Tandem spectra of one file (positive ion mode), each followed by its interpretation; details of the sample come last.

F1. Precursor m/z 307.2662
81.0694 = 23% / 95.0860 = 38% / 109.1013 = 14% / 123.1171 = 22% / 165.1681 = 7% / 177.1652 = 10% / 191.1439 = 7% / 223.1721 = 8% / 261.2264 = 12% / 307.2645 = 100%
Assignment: Ion formula C20H35O2+; adduct and structure open. Confidence 0.96. Retention 6.7 min.
Peak formulas, by exact mass: 81.0694 C6H9+; 95.0860 C7H11+; 109.1013 C8H13+; 123.1171 C9H15+; 177.1652 C13H21+; 191.1439 C13H19O+; 223.1721 C14H23O2+ (C6H12 lost); 261.2264 C18H29O+ (C2H6O lost); 307.2645 C20H35O2+ precursor

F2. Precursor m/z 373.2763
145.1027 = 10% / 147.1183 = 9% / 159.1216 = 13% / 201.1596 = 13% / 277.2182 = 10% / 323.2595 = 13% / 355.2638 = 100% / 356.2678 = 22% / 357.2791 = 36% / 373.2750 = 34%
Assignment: Tentative composition C24H37O3+. Likely class: Steroids and steroid derivatives. Confidence 0.83. Retention 6.4 min.
Peak formulas, by exact mass: 145.1027 C11H13+; 147.1183 C11H15+; 277.2182 C18H29O2+ (C6H8O lost); 323.2595 C20H35O3+ (C4H2 lost); 355.2638 C24H35O2+ (H2O lost); 373.2750 C24H37O3+ precursor

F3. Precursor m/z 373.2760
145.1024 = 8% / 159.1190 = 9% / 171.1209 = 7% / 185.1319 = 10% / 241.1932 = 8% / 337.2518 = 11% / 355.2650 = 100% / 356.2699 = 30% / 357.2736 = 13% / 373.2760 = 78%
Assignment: Ion formula C24H37O3+; adduct and structure open. Likely class: Steroids and steroid derivatives. Confidence 0.99. Retention 6.6 min.
Peak formulas, by exact mass: 145.1024 C11H13+; 159.1190 C12H15+; 185.1319 C14H17+; 337.2518 C24H33O+ (2 H2O lost); 355.2650 C24H35O2+ (H2O lost); 373.2760 C24H37O3+ precursor

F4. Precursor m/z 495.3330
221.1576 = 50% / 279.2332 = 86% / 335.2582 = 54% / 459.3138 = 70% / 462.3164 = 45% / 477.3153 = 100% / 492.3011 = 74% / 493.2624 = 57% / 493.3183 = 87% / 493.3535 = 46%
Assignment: No annotation. Retention 6.2 min.

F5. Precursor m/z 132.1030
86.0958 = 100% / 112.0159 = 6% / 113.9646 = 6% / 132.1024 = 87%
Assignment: Likely formula C6H13NO2 ([M+H]+, ion C6H14NO2+). Confidence 0.90. Retention 6.7 min.
Peak formulas, by exact mass: 86.0958 C5H12N+ (CH2O2 lost); 132.1024 C6H14NO2+ precursor
Ranked candidates for C6H13NO2 [M+H]+: Isoleucine, CCC(C)C(N)C(=O)O (0.30); Leucine, CC(C)CC(N)C(=O)O (0.05); not listed (0.65)

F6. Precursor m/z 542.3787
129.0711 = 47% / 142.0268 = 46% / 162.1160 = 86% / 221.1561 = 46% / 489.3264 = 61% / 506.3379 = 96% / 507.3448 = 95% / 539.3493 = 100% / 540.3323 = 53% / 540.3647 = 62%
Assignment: No annotation. Retention 6.1 min.

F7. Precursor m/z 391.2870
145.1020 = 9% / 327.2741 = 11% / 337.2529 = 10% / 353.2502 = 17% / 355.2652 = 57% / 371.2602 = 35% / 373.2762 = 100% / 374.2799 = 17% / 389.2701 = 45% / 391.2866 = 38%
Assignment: Ion formula C24H39O4+; adduct and structure open. Likely class: Steroids and steroid derivatives. Confidence 1.00. Retention 6.0 min.
Peak formulas, by exact mass: 145.1020 C11H13+; 327.2741 C23H35O+ (CH2O2 + H2O lost); 337.2529 C24H33O+ (3 H2O lost); 355.2652 C24H35O2+ (2 H2O lost); 373.2762 C24H37O3+ (H2O lost); 391.2866 C24H39O4+ precursor

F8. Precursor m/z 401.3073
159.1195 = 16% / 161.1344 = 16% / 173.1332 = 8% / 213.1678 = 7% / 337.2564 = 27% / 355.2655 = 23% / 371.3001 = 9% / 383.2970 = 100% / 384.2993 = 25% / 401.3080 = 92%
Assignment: Ion formula C26H41O3+; adduct and structure open. Confidence 1.00. Retention 6.6 min.
Peak formulas, by exact mass: 159.1195 C12H15+; 161.1344 C12H17+; 173.1332 C13H17+; 213.1678 C16H21+; 337.2564 C24H33O+ (C2H8O2 lost); 355.2655 C24H35O2+ (C2H6O lost); 371.3001 C25H39O2+ (CH2O lost); 383.2970 C26H39O2+ (H2O lost); 401.3080 C26H41O3+ precursor

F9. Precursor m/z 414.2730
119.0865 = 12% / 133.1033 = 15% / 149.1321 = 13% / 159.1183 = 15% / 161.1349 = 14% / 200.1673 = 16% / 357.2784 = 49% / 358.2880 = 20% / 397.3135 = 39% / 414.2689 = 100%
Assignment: No annotation. Retention 6.3 min.

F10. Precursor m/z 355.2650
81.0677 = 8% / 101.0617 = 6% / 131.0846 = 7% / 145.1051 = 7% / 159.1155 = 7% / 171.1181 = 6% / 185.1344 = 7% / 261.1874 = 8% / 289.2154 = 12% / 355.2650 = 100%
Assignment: Ion formula C24H35O2+; adduct and structure open. Confidence 0.99. Retention 6.5 min.
Peak formulas, by exact mass: 101.0617 C5H9O2+; 171.1181 C13H15+; 185.1344 C14H17+; 261.1874 C17H25O2+ (C7H10 lost); 289.2154 C19H29O2+ (C5H6 lost); 355.2650 C24H35O2+ precursor

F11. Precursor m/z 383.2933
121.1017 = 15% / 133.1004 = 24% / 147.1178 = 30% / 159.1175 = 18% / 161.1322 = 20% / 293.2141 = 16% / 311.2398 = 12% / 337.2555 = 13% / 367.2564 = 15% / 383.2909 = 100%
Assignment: Unassigned. Retention 6.6 min.

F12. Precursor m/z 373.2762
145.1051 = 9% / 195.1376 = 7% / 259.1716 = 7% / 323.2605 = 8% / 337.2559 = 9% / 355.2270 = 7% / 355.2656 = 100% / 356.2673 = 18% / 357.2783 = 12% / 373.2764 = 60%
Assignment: Ion formula C24H37O3+; adduct and structure open. Confidence 0.97. Retention 6.4 min.
Peak formulas, by exact mass: 195.1376 C12H19O2+; 259.1716 C17H23O2+; 323.2605 C20H35O3+ (C4H2 lost); 337.2559 C24H33O+ (2 H2O lost); 355.2656 C24H35O2+ (H2O lost); 373.2764 C24H37O3+ precursor

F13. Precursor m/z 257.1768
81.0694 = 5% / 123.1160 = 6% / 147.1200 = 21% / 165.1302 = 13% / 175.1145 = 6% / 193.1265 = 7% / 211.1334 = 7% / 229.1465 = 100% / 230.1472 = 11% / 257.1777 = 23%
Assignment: Likely formula C14H24O4 ([M+H]+, ion C14H25O4+). Confidence 0.92. Retention 6.2 min.
Peak formulas, by exact mass: 81.0694 C6H9+; 123.1160 C9H15+; 165.1302 C11H17O+ (C3H8O3 lost); 175.1145 C12H15O+ (C2H10O3 lost); 211.1334 C12H19O3+ (C2H6O lost); 229.1465 C12H21O4+ (C2H4 lost); 257.1777 C14H25O4+ precursor
Ranked candidates for C14H24O4 [M+H]+: CCOC(=O)CCCCCCCC1CCC(=O)O1 (in silico) (0.19); not listed (0.81)

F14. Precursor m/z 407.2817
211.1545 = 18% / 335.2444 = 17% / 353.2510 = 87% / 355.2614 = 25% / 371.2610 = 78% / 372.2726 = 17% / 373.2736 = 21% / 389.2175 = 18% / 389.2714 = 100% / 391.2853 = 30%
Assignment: Ion formula C24H39O5+; adduct and structure open. Confidence 0.99. Retention 6.0 min.
Peak formulas, by exact mass: 353.2510 C24H33O2+ (3 H2O lost); 371.2610 C24H35O3+ (2 H2O lost); 389.2714 C24H37O4+ (H2O lost)

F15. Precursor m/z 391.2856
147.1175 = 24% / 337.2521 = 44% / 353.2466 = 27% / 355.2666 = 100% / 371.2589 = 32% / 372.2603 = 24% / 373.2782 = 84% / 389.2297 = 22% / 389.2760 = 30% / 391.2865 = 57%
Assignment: Ion formula C24H39O4+; adduct and structure open. Confidence 0.99. Retention 6.2 min.
Peak formulas, by exact mass: 147.1175 C11H15+; 337.2521 C24H33O+ (3 H2O lost); 355.2666 C24H35O2+ (2 H2O lost); 373.2782 C24H37O3+ (H2O lost); 391.2865 C24H39O4+ precursor

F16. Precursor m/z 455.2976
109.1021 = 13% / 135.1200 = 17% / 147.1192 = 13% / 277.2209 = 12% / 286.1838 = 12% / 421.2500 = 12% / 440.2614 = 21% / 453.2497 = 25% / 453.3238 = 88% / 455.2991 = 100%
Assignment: Unknown. Retention 6.2 min.

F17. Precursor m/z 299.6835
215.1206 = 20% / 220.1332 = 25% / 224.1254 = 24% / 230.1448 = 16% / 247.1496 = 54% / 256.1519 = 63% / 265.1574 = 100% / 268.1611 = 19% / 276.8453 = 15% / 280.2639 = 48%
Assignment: Unknown. Retention 6.6 min.

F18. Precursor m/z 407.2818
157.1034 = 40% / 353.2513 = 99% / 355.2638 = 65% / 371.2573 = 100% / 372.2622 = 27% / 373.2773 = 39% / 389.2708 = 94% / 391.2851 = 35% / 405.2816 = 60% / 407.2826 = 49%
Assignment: Ion formula C24H39O5+; adduct and structure open. Confidence 0.97. Retention 6.0 min.
Peak formulas, by exact mass: 157.1034 C12H13+; 353.2513 C24H33O2+ (3 H2O lost); 371.2573 C24H35O3+ (2 H2O lost); 389.2708 C24H37O4+ (H2O lost); 407.2826 C24H39O5+ precursor

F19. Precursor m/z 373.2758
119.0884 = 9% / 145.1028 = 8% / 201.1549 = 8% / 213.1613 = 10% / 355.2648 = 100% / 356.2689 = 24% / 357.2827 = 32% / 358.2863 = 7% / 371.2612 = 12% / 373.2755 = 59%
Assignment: Ion formula C24H37O3+; adduct and structure open. Likely class: Steroids and steroid derivatives. Confidence 0.95. Retention 6.4 min.
Peak formulas, by exact mass: 119.0884 C9H11+; 145.1028 C11H13+; 355.2648 C24H35O2+ (H2O lost); 373.2755 C24H37O3+ precursor

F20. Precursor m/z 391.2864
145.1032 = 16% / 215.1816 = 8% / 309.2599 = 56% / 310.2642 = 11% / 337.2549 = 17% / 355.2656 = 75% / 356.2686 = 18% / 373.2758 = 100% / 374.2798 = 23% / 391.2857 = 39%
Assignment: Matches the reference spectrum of 12-Ketolithocholic acid. Formula C24H38O4, ion [M+H]+, structure CC(CCC(=O)O)C1CCC2C3CCC4CC(O)CCC4(C)C3CC(=O)C12C. Retention 6.3 min.
Peak formulas, by exact mass: 145.1032 C11H13+; 215.1816 C16H23+; 309.2599 C23H33+ (CH6O4 lost); 337.2549 C24H33O+ (3 H2O lost); 355.2656 C24H35O2+ (2 H2O lost); 373.2758 C24H37O3+ (H2O lost); 391.2857 C24H39O4+ precursor

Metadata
Organism: Mus musculus
Acquired on: maXis
Genotype: Cd8a knockout
Material: feces
Method: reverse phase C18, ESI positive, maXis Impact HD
Time: 11 months
Antibiotics: none
Health: NASH, HCC, CD8KO
Treatment: high-fat diet
Strain: C57Bl/6
Extract: ethanol-water (9:1)
Dataset: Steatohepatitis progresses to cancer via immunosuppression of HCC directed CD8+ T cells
